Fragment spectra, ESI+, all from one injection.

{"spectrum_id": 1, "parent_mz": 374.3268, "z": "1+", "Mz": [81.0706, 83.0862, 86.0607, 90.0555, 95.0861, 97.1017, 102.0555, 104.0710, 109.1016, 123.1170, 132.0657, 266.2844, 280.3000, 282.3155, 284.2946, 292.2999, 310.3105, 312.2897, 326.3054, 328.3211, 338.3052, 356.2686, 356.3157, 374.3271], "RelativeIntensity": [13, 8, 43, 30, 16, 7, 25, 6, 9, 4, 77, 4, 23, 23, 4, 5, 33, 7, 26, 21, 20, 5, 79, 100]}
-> Ion C21H44NO4+, likely [M+H]+ of C21H43NO4; structure open. Class: Carboxylic acids and derivatives. Estimated probability 0.99. RT = 9.2 min.
Annotated peaks: 81.0706: C6H9+ | 83.0862: C6H11+ | 86.0607: C4H8NO+ | 90.0555: C3H8NO2+ | 95.0861: C7H11+ | 97.1017: C7H13+ | 102.0555: C4H8NO2+ | 104.0710: C4H10NO2+ | 109.1016: C8H13+ | 123.1170: C9H15+ | 132.0657: C5H10NO3+ | 266.2844: C18H36N+ | 280.3000: C19H38N+ | 282.3155: C19H40N+ | 284.2946: C18H38NO+ | 292.2999: C20H38N+ | 310.3105: C20H40NO+ | 312.2897: C19H38NO2+ | 326.3054: C20H40NO2+ | 328.3211: C20H42NO2+ | 338.3052: C21H40NO2+ | 356.3157: C21H42NO3+ | 374.3271: precursor
Possible structures for C21H43NO4 [M+H]+ (probability): 0.20 CCCCCCCCCCCCCCCC(O)C(CO)NC(C)C(=O)O (in silico) | 0.80 none of these

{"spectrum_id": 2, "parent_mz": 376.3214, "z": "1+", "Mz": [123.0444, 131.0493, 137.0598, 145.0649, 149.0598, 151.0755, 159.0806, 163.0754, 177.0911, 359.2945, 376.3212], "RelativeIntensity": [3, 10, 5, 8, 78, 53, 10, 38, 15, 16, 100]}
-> The ion is C24H42NO2+. Class: Carboxylic acids and derivatives. Estimated probability 1.00. RT = 9.2 min.
Annotated peaks: 123.0444: C7H7O2+ | 131.0493: C9H7O+ | 137.0598: C8H9O2+ | 145.0649: C10H9O+ | 149.0598: C9H9O2+ | 151.0755: C9H11O2+ | 159.0806: C11H11O+ | 163.0754: C10H11O2+ | 177.0911: C11H13O2+ | 359.2945: C24H39O2+ | 376.3212: precursor

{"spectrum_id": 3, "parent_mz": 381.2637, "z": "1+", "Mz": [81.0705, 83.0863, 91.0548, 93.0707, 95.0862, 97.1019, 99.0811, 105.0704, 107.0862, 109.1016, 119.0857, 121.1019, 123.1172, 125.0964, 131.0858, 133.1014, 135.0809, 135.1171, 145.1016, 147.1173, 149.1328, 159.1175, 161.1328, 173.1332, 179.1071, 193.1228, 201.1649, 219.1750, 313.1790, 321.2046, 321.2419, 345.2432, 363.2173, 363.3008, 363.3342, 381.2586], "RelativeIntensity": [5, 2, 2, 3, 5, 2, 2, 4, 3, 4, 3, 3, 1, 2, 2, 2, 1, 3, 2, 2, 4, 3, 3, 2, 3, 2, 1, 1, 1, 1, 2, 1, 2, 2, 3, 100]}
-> Not annotated. RT = 9.1 min

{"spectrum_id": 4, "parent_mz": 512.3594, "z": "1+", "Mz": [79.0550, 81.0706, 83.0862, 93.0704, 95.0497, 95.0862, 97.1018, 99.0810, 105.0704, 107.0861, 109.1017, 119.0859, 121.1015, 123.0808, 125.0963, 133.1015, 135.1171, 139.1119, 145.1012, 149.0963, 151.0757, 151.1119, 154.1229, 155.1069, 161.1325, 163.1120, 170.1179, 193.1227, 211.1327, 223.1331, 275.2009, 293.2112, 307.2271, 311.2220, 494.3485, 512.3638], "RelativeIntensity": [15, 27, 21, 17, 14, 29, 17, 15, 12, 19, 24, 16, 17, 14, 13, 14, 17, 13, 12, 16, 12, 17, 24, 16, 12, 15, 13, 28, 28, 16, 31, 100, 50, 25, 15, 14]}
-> C28H50NO7+ fits the precursor and fragments; [M+H]+ of C28H49NO7. Structure not assigned. RT = 9.2 min.
Annotated peaks: 79.0550: C6H7+ | 81.0706: C6H9+ | 83.0862: C6H11+ | 93.0704: C7H9+ | 95.0497: C6H7O+ | 95.0862: C7H11+ | 97.1018: C7H13+ | 99.0810: C6H11O+ | 105.0704: C8H9+ | 107.0861: C8H11+ | 109.1017: C8H13+ | 119.0859: C9H11+ | 121.1015: C9H13+ | 123.0808: C8H11O+ | 125.0963: C8H13O+ | 133.1015: C10H13+ | 135.1171: C10H15+ | 139.1119: C9H15O+ | 145.1012: C11H13+ | 149.0963: C10H13O+ | 151.0757: C9H11O2+ | 151.1119: C10H15O+ | 154.1229: C9H16NO+ | 155.1069: C9H15O2+ | 161.1325: C12H17+ | 163.1120: C11H15O+ | 170.1179: C9H16NO2+ | 193.1227: C12H17O2+ | 211.1327: C12H19O3+ | 223.1331: C13H19O3+ | 275.2009: C18H27O2+ | 293.2112: C18H29O3+ | 307.2271: C19H31O3+ | 311.2220: C18H31O4+ | 494.3485: C28H48NO6+ | 512.3638: precursor

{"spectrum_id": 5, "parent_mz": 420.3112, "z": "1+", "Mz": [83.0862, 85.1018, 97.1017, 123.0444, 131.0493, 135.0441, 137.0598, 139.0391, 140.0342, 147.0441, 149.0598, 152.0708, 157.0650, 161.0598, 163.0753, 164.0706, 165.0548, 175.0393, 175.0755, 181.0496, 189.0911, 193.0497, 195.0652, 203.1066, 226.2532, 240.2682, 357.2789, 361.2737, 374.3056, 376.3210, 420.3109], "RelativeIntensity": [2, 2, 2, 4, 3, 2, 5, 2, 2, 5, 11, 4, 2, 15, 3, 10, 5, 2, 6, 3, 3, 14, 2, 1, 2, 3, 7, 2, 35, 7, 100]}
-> The ion is C25H42NO4+. Estimated probability 0.99. RT = 9.2 min.
Annotated peaks: 83.0862: C6H11+ | 85.1018: C6H13+ | 97.1017: C7H13+ | 123.0444: C7H7O2+ | 131.0493: C9H7O+ | 135.0441: C8H7O2+ | 137.0598: C8H9O2+ | 139.0391: C7H7O3+ | 140.0342: C6H6NO3+ | 147.0441: C9H7O2+ | 149.0598: C9H9O2+ | 152.0708: C8H10NO2+ | 157.0650: C11H9O+ | 161.0598: C10H9O2+ | 163.0753: C10H11O2+ | 164.0706: C9H10NO2+ | 165.0548: C9H9O3+ | 175.0393: C10H7O3+ | 175.0755: C11H11O2+ | 181.0496: C9H9O4+ | 189.0911: C12H13O2+ | 193.0497: C10H9O4+ | 195.0652: C10H11O4+ | 203.1066: C13H15O2+ | 226.2532: C15H32N+ | 240.2682: C16H34N+ | 357.2789: C24H37O2+ | 361.2737: C23H37O3+ | 374.3056: C24H40NO2+ | 376.3210: C24H42NO2+ | 420.3109: precursor

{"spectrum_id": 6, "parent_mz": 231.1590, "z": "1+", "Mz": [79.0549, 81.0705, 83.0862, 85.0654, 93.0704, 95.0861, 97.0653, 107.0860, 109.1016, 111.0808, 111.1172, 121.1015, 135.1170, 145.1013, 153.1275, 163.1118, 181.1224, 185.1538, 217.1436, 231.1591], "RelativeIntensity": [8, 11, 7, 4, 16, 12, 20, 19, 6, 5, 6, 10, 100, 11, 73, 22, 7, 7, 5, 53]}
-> The ion is C12H23O4+. Estimated probability 1.00. RT = 9.1 min.
Annotated peaks: 79.0549: C6H7+ | 81.0705: C6H9+ | 83.0862: C6H11+ | 85.0654: C5H9O+ | 93.0704: C7H9+ | 95.0861: C7H11+ | 97.0653: C6H9O+ | 107.0860: C8H11+ | 109.1016: C8H13+ | 111.0808: C7H11O+ | 111.1172: C8H15+ | 121.1015: C9H13+ | 135.1170: C10H15+ | 145.1013: C11H13+ | 153.1275: C10H17O+ | 163.1118: C11H15O+ | 181.1224: C11H17O2+ | 185.1538: C11H21O2+ | 217.1436: C11H21O4+ | 231.1591: precursor

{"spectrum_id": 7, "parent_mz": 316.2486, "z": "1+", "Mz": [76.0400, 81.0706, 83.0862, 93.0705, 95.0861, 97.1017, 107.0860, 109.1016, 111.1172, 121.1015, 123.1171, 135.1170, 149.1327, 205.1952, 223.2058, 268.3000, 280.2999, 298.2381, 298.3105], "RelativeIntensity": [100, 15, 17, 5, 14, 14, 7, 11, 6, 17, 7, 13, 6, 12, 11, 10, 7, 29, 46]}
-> The ion is C17H34NO4+. Estimated probability 1.00. RT = 9.1 min.
Annotated peaks: 76.0400: C2H6NO2+ | 81.0706: C6H9+ | 83.0862: C6H11+ | 93.0705: C7H9+ | 95.0861: C7H11+ | 97.1017: C7H13+ | 107.0860: C8H11+ | 109.1016: C8H13+ | 111.1172: C8H15+ | 121.1015: C9H13+ | 123.1171: C9H15+ | 135.1170: C10H15+ | 149.1327: C11H17+ | 205.1952: C15H25+ | 223.2058: C15H27O+ | 298.2381: C17H32NO3+

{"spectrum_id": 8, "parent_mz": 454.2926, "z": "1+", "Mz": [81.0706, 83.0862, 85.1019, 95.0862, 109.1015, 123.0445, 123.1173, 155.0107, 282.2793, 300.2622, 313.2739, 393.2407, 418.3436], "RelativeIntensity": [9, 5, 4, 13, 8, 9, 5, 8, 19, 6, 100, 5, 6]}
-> lysophosphatidylethanolamine; LPE 16:0; C21H44NO7P; [M+H]+. Branching and the place of the chain on the backbone are not determined. RT = 9.1 min.
Annotated peaks: 81.0706: C6H9+ | 83.0862: C6H11+ | 85.1019: C6H13+ | 95.0862: C7H11+ | 109.1015: C8H13+ | 123.0445: C7H7O2+ | 123.1173: C9H15+ | 155.0107: C3H8O5P+ | 282.2793: C18H36NO+ | 313.2739: C19H37O3+ | 393.2407: C19H38O6P+

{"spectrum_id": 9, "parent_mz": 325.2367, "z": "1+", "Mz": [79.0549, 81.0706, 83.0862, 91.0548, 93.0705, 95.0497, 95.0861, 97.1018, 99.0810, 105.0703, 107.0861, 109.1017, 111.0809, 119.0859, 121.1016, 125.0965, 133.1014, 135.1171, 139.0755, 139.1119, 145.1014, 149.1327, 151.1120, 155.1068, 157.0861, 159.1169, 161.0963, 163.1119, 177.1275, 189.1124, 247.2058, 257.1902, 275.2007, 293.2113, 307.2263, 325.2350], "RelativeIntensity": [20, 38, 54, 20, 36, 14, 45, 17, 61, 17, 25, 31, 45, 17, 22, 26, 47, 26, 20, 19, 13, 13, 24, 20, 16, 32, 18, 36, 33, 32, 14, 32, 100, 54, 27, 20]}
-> The ion is C19H33O4+. Estimated probability 1.00. RT = 9.1 min.
Annotated peaks: 79.0549: C6H7+ | 81.0706: C6H9+ | 83.0862: C6H11+ | 91.0548: C7H7+ | 93.0705: C7H9+ | 95.0497: C6H7O+ | 95.0861: C7H11+ | 97.1018: C7H13+ | 99.0810: C6H11O+ | 105.0703: C8H9+ | 107.0861: C8H11+ | 109.1017: C8H13+ | 111.0809: C7H11O+ | 119.0859: C9H11+ | 121.1016: C9H13+ | 125.0965: C8H13O+ | 133.1014: C10H13+ | 135.1171: C10H15+ | 139.0755: C8H11O2+ | 139.1119: C9H15O+ | 145.1014: C11H13+ | 149.1327: C11H17+ | 151.1120: C10H15O+ | 155.1068: C9H15O2+ | 157.0861: C8H13O3+ | 159.1169: C12H15+ | 161.0963: C11H13O+ | 163.1119: C11H15O+ | 177.1275: C12H17O+ | 189.1124: C9H17O4+ | 247.2058: C17H27O+ | 257.1902: C18H25O+ | 275.2007: C18H27O2+ | 293.2113: C18H29O3+ | 307.2263: C19H31O3+ | 325.2350: precursor

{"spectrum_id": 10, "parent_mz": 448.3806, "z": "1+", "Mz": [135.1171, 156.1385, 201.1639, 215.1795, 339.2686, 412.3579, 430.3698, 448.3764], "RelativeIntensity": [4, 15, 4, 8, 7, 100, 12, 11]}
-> [M+H]+ of C28H49NO3; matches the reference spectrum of CC(C)CNC(=O)CCC(C)C1CCC2C3CCC4CC(O)CCC4(C)C3CC(O)C12C. Ambiguous: Chenodeoxycholyl Isobutylamine (CC(C)CNC(=O)CCC(C)C1CCC2C3C(O)CC4CC(O)CCC4(C)C3CCC12C) fits too. RT = 9.2 min.
Annotated peaks: 135.1171: C10H15+ | 156.1385: C9H18NO+ | 201.1639: C15H21+ | 215.1795: C16H23+ | 412.3579: C28H46NO+ | 430.3698: C28H48NO2+ | 448.3764: precursor

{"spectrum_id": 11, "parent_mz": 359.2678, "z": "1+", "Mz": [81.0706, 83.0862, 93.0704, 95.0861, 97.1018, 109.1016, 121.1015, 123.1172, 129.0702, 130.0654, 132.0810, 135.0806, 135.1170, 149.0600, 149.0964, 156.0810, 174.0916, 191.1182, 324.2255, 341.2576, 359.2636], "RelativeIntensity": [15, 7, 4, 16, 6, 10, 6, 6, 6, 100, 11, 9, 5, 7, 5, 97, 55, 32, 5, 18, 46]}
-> Ion C22H35N2O2+, likely [M+H]+ of C22H34N2O2; structure open. Class: Indoles and derivatives. Estimated probability 0.95. RT = 9.2 min.
Annotated peaks: 81.0706: C6H9+ | 83.0862: C6H11+ | 93.0704: C7H9+ | 95.0861: C7H11+ | 97.1018: C7H13+ | 109.1016: C8H13+ | 121.1015: C9H13+ | 123.1172: C9H15+ | 129.0702: C10H9+ | 130.0654: C9H8N+ | 132.0810: C9H10N+ | 135.0806: C9H11O+ | 135.1170: C10H15+ | 149.0600: C9H9O2+ | 149.0964: C10H13O+ | 156.0810: C11H10N+ | 174.0916: C11H12NO+ | 191.1182: C11H15N2O+
Possible structures for C22H34N2O2 [M+H]+ (probability): 0.21 CCCCCCCCCCC(=O)NC(CO)Cc1c[nH]c2ccccc12 (in silico) | 0.79 none of these

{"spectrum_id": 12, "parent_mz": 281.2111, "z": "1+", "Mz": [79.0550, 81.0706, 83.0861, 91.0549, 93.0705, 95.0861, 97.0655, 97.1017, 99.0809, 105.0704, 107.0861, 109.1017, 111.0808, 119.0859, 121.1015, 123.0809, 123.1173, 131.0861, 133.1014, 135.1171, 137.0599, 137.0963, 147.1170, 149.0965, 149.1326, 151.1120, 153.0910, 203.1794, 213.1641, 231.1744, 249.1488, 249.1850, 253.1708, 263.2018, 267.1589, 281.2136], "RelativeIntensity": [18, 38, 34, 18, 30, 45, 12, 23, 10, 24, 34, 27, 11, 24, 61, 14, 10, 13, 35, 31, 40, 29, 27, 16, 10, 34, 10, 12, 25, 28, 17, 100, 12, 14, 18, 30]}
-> The ion is C17H29O3+. Estimated probability 1.00. RT = 9.1 min.
Annotated peaks: 79.0550: C6H7+ | 81.0706: C6H9+ | 83.0861: C6H11+ | 91.0549: C7H7+ | 93.0705: C7H9+ | 95.0861: C7H11+ | 97.0655: C6H9O+ | 97.1017: C7H13+ | 99.0809: C6H11O+ | 105.0704: C8H9+ | 107.0861: C8H11+ | 109.1017: C8H13+ | 111.0808: C7H11O+ | 119.0859: C9H11+ | 121.1015: C9H13+ | 123.0809: C8H11O+ | 123.1173: C9H15+ | 131.0861: C10H11+ | 133.1014: C10H13+ | 135.1171: C10H15+ | 137.0599: C8H9O2+ | 137.0963: C9H13O+ | 147.1170: C11H15+ | 149.0965: C10H13O+ | 149.1326: C11H17+ | 151.1120: C10H15O+ | 153.0910: C9H13O2+ | 203.1794: C15H23+ | 213.1641: C16H21+ | 231.1744: C16H23O+ | 249.1850: C16H25O2+ | 263.2018: C17H27O2+ | 281.2136: precursor

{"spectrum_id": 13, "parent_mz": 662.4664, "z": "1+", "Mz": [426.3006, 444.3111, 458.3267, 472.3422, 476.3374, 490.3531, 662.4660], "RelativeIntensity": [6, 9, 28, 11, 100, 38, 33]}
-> No confident match or formula. RT = 9.2 min

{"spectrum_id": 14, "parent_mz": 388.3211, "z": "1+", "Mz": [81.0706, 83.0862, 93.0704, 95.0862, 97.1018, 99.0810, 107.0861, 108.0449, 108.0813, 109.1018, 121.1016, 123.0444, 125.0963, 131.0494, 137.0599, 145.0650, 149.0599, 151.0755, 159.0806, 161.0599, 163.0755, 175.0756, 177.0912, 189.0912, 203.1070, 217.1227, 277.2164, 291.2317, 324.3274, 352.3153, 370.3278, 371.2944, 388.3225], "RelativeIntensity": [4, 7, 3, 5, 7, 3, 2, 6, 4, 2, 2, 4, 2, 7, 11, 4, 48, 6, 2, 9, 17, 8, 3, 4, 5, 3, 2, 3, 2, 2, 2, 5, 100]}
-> The ion is C25H42NO2+. Estimated probability 0.99. RT = 9.1 min.
Annotated peaks: 81.0706: C6H9+ | 83.0862: C6H11+ | 93.0704: C7H9+ | 95.0862: C7H11+ | 97.1018: C7H13+ | 99.0810: C6H11O+ | 107.0861: C8H11+ | 108.0449: C6H6NO+ | 108.0813: C7H10N+ | 109.1018: C8H13+ | 121.1016: C9H13+ | 123.0444: C7H7O2+ | 125.0963: C8H13O+ | 131.0494: C9H7O+ | 137.0599: C8H9O2+ | 145.0650: C10H9O+ | 149.0599: C9H9O2+ | 151.0755: C9H11O2+ | 159.0806: C11H11O+ | 161.0599: C10H9O2+ | 163.0755: C10H11O2+ | 175.0756: C11H11O2+ | 177.0912: C11H13O2+ | 189.0912: C12H13O2+ | 203.1070: C13H15O2+ | 217.1227: C14H17O2+ | 277.2164: C18H29O2+ | 291.2317: C19H31O2+ | 371.2944: C25H39O2+ | 388.3225: precursor

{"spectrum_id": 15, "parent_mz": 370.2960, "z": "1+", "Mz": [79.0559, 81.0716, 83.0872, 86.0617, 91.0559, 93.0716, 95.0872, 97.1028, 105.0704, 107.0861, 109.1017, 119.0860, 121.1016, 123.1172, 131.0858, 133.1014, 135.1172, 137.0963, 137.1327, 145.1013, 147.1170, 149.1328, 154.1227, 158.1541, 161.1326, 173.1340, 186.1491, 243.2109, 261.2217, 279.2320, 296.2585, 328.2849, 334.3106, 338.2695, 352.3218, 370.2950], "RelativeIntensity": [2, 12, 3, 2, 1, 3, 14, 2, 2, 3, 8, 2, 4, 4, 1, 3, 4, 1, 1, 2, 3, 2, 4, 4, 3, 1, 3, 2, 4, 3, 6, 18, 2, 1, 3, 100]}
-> The ion is C21H40NO4+. Estimated probability 0.98. RT = 9.2 min.
Annotated peaks: 105.0704: C8H9+ | 107.0861: C8H11+ | 109.1017: C8H13+ | 119.0860: C9H11+ | 121.1016: C9H13+ | 123.1172: C9H15+ | 131.0858: C10H11+ | 133.1014: C10H13+ | 135.1172: C10H15+ | 137.0963: C9H13O+ | 137.1327: C10H17+ | 145.1013: C11H13+ | 147.1170: C11H15+ | 149.1328: C11H17+ | 154.1227: C9H16NO+ | 158.1541: C9H20NO+ | 161.1326: C12H17+ | 186.1491: C10H20NO2+ | 243.2109: C18H27+ | 261.2217: C18H29O+ | 279.2320: C18H31O2+ | 296.2585: C18H34NO2+ | 328.2849: C19H38NO3+ | 338.2695: C20H36NO3+ | 370.2950: precursor

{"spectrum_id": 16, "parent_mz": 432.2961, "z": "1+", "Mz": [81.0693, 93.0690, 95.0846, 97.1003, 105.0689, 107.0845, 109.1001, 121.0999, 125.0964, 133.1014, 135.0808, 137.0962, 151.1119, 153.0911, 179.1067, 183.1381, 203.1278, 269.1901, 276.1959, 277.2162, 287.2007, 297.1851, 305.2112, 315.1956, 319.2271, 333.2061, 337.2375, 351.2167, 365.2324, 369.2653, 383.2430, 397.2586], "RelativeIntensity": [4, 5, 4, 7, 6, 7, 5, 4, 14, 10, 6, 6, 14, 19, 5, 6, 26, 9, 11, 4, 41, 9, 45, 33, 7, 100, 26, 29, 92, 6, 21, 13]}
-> Ion C22H42NO7+, likely [M+NH4]+ of C22H38O7; structure open. Estimated probability 0.95. RT = 9.1 min.
Annotated peaks: 81.0693: C6H9+ | 125.0964: C8H13O+ | 133.1014: C10H13+ | 135.0808: C9H11O+ | 137.0962: C9H13O+ | 151.1119: C10H15O+ | 153.0911: C9H13O2+ | 179.1067: C11H15O2+ | 183.1381: C11H19O2+ | 203.1278: C10H19O4+ | 269.1901: C19H25O+ | 287.2007: C19H27O2+ | 305.2112: C19H29O3+ | 315.1956: C20H27O3+ | 319.2271: C20H31O3+ | 333.2061: C20H29O4+ | 337.2375: C20H33O4+ | 351.2167: C20H31O5+ | 365.2324: C21H33O5+ | 369.2653: C21H37O5+ | 383.2430: C21H35O6+ | 397.2586: C22H37O6+

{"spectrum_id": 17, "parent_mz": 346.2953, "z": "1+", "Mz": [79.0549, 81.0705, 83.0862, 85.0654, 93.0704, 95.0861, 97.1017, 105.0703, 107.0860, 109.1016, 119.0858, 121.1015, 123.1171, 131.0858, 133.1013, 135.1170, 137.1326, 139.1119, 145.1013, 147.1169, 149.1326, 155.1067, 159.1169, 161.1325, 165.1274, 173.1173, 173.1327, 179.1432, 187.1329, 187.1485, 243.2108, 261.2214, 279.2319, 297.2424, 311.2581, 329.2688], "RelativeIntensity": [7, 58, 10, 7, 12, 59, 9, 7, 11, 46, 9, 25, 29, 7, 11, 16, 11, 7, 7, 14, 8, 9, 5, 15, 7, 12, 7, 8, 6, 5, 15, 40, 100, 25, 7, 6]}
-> Ion C19H40NO4+, likely [M+NH4]+ of C19H36O4; structure open. Estimated probability 0.92. RT = 9.2 min.
Annotated peaks: 79.0549: C6H7+ | 81.0705: C6H9+ | 83.0862: C6H11+ | 85.0654: C5H9O+ | 93.0704: C7H9+ | 95.0861: C7H11+ | 97.1017: C7H13+ | 105.0703: C8H9+ | 107.0860: C8H11+ | 109.1016: C8H13+ | 119.0858: C9H11+ | 121.1015: C9H13+ | 123.1171: C9H15+ | 131.0858: C10H11+ | 133.1013: C10H13+ | 135.1170: C10H15+ | 137.1326: C10H17+ | 139.1119: C9H15O+ | 145.1013: C11H13+ | 147.1169: C11H15+ | 149.1326: C11H17+ | 155.1067: C9H15O2+ | 159.1169: C12H15+ | 161.1325: C12H17+ | 165.1274: C11H17O+ | 173.1173: C9H17O3+ | 173.1327: C13H17+ | 179.1432: C12H19O+ | 187.1329: C10H19O3+ | 187.1485: C14H19+ | 243.2108: C18H27+ | 261.2214: C18H29O+ | 279.2319: C18H31O2+ | 297.2424: C18H33O3+ | 311.2581: C19H35O3+ | 329.2688: C19H37O4+

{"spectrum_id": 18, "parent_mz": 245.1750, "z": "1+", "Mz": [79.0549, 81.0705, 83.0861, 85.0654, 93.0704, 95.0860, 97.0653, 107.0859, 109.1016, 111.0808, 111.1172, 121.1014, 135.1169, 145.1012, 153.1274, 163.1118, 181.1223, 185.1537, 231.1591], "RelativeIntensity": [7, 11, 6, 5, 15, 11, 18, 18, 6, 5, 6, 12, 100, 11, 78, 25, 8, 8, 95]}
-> Ion C13H25O4+, likely [M+H]+ of C13H24O4; structure open. Class: Fatty Acyls. Estimated probability 1.00. RT = 9.1 min.
Annotated peaks: 79.0549: C6H7+ | 81.0705: C6H9+ | 83.0861: C6H11+ | 85.0654: C5H9O+ | 93.0704: C7H9+ | 95.0860: C7H11+ | 97.0653: C6H9O+ | 107.0859: C8H11+ | 109.1016: C8H13+ | 111.0808: C7H11O+ | 111.1172: C8H15+ | 121.1014: C9H13+ | 135.1169: C10H15+ | 145.1012: C11H13+ | 153.1274: C10H17O+ | 163.1118: C11H15O+ | 181.1223: C11H17O2+ | 185.1537: C11H21O2+ | 231.1591: C12H23O4+
Possible structures for C13H24O4 [M+H]+ (probability): 0.14 Dimethyl undecanedioate, COC(=O)CCCCCCCCCC(=O)OC | 0.04 12-methoxy-12-oxododecanoic acid, COC(=O)CCCCCCCCCCC(=O)O | 0.82 none of these

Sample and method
Sample origin: Mus musculus
Mass spectrometer: Q Exactive
Study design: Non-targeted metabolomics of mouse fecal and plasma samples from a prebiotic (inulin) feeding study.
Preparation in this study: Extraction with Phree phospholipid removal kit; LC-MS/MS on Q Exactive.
Material: feces
Treatment: inulin prebiotic
Extract: Phree phospholipid removal kit
Dataset: Plasma and Fecal Samples
MassIVE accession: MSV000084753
